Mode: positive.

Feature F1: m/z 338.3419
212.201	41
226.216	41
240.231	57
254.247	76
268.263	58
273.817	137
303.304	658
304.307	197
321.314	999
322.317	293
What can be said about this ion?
Not annotated. RT 36.5 min.

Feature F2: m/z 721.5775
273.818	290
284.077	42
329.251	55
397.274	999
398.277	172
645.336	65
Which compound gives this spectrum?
No confident match or formula. RT 37.1 min.

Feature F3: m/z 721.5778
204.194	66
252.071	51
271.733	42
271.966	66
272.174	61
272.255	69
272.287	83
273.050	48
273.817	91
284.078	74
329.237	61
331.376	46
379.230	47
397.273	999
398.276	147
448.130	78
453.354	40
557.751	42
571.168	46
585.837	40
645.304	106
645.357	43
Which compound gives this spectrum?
Unassigned. RT 37.7 min.

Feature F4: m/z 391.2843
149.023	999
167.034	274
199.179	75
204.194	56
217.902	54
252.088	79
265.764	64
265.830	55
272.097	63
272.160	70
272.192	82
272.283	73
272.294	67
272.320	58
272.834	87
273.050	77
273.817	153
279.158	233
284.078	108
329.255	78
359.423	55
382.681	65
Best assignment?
Unassigned. RT 37.7 min.

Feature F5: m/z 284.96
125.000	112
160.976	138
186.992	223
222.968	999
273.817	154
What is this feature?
[M+H]+, C6H12Cl3O4P, O=P(OCCCl)(OCCCl)OCCCl, Tris(2-chloroethyl) phosphate [level 2]. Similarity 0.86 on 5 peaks. RT 37.9 min.

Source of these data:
Study organism: Bacteria
Acquired on: LTQ Orbitrap
Preparation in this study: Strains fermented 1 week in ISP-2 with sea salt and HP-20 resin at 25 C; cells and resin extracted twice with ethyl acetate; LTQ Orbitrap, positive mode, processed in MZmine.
Sample metadata: material: fermentation extract (cells and resin, ethyl acetate); medium: ISP-2 broth with sea salt; method: LTQ Orbitrap positive mode; strain: isolate KP030
Title: Using molecular networking for microbial secondary metabolite bioprocessing
